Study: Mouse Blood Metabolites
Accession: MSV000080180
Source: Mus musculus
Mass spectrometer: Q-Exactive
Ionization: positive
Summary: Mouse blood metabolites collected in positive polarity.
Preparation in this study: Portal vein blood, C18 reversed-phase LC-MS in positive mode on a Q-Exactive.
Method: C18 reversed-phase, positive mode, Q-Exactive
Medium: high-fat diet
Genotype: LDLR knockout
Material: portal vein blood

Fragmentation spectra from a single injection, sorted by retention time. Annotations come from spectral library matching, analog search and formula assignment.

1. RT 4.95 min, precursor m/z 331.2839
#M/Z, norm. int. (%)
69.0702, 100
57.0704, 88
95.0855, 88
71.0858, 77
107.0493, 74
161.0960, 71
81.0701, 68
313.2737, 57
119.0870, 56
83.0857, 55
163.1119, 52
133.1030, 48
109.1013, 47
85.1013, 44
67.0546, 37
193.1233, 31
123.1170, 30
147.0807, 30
Likely formula C19H38O4 ([M+H]+, ion C19H39O4+).

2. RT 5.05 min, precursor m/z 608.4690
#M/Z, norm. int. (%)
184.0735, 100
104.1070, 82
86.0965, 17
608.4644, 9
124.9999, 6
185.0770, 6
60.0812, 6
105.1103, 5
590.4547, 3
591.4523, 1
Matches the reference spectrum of LPC 24:0: C32H66NO7P, ion [M+H]+. Class: lysophosphatidylcholine.

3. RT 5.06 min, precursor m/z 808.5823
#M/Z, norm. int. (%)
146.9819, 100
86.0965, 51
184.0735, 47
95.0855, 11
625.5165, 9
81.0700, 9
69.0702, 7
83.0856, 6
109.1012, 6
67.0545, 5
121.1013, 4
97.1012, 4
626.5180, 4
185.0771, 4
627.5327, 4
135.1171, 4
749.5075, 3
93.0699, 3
Ion formula probably C44H84NNaO8P+.

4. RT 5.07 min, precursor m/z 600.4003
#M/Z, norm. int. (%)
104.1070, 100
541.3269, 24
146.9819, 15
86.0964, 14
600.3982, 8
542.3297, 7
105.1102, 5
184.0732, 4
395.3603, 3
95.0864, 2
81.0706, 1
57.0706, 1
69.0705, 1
Lipid LPC 22:1 (C30H60NO7P, [M+Na]+); chains and positions are not fixed.

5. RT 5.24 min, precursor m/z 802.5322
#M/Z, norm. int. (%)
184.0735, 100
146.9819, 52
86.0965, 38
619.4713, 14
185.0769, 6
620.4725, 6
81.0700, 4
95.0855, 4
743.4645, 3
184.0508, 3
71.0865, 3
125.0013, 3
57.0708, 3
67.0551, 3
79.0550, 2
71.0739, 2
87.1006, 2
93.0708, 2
Fragments: 146.9819 C2H5NaO4P+, 86.0965 C5H12N+. Composition C44H78NNaO8P+; not identified further. Likely class: Glycerophospholipids.

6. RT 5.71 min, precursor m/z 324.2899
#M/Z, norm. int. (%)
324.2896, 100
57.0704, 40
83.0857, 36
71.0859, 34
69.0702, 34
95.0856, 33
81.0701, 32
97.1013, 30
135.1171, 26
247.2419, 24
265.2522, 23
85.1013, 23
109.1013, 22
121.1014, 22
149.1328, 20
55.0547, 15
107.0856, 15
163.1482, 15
Main product ions: 83.0857 C6H11+, 57.0704 C4H9+. Composition C20H38NO2+; not identified further.

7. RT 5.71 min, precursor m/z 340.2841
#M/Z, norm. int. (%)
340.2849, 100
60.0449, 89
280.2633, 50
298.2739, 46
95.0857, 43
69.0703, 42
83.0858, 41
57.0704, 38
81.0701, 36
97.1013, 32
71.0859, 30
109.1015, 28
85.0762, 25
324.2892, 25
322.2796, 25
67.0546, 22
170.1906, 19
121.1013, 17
Composition C20H38NO3+; not identified further.

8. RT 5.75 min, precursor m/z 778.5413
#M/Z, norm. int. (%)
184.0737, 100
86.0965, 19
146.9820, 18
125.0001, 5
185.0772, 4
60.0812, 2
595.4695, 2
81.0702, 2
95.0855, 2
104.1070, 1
Main product ions: 184.0737 C5H15NO4P+, 86.0965 C5H12N+. Likely formula C44H76NO8P ([M+H]+, ion C44H77NO8P+). Likely class: Glycerophospholipids.

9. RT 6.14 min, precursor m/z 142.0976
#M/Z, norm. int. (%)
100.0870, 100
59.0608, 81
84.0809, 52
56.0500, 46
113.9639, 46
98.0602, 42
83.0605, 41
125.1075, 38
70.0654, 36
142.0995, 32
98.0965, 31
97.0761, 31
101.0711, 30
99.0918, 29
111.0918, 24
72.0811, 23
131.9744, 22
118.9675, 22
Composition C6H12N3O+; not identified further.

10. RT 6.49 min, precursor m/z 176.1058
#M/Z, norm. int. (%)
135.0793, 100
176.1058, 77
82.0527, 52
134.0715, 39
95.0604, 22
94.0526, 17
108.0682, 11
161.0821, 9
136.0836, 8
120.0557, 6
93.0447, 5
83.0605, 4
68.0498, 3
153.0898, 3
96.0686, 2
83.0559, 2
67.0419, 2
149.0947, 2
Unassigned.

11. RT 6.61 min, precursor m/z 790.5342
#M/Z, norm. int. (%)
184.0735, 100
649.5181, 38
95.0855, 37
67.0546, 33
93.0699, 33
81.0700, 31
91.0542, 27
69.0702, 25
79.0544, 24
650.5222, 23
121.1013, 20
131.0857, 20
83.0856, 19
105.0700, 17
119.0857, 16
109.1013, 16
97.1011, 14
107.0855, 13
Assigned ions: 184.0735 C5H15NO4P+, 95.0855 C7H11+, 93.0699 C7H9+, 91.0542 C7H7+, 81.0700 C6H9+, 67.0546 C5H7+. Composition C45H77NO8P+; not identified further. Likely class: Glycerophospholipids.

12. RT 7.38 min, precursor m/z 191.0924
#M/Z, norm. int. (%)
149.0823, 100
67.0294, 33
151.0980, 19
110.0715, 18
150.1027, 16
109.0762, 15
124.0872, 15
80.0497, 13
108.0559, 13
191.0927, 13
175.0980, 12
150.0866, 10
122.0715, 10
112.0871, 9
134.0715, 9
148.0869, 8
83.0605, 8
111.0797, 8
Likely formula C9H10N4O ([M+H]+, ion C9H11N4O+).

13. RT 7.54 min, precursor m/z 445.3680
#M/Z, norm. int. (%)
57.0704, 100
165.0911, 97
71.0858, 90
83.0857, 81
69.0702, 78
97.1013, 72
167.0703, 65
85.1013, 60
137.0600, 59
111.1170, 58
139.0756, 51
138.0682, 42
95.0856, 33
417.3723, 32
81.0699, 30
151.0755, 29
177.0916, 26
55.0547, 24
Peaks explained: 165.0911 C10H13O2+, 97.1013 C7H13+, 83.0857 C6H11+, 71.0858 C5H11+, 69.0702 C5H9+, 57.0704 C4H9+. Composition C29H49O3+; not identified further.
Ranked candidates for C29H48O3 [M+H]+: CC(=CC(=O)c1c(C)c(O)c(C)c(C)c1O)CCCC(C)CCCC(C)CCCC(C)C (6%); CC(=CCC1=C(C)C(=O)C2(C)OC2(C)C1=O)CCCC(C)CCCC(C)CCCC(C)C (3%); Cc1c(C)c2c(c(C=O)c1O)CCC(C)(CCCC(C)CCCC(C)CCCC(C)C)O2 (3%); Cc1cc2c(c(C)c1O)C(=O)CC(C)(CCCC(C)CCCC(C)CCCCC(C)C)O2 (in silico) (3%); not listed (85%)

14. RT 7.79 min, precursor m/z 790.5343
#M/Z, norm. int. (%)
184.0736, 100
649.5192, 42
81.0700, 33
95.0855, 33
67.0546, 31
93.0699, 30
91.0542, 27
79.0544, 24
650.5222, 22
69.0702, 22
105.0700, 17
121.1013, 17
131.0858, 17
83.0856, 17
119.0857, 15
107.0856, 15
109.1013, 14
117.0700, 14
Composition C45H77NO8P+; not identified further. Likely class: Glycerophospholipids.

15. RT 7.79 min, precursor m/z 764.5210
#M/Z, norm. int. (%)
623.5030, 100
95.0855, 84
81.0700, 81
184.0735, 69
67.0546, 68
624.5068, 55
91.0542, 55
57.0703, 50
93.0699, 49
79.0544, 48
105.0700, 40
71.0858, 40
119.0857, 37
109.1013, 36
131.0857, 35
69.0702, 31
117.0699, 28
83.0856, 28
Composition C43H75NO8P+; not identified further. Likely class: Glycerophospholipids.
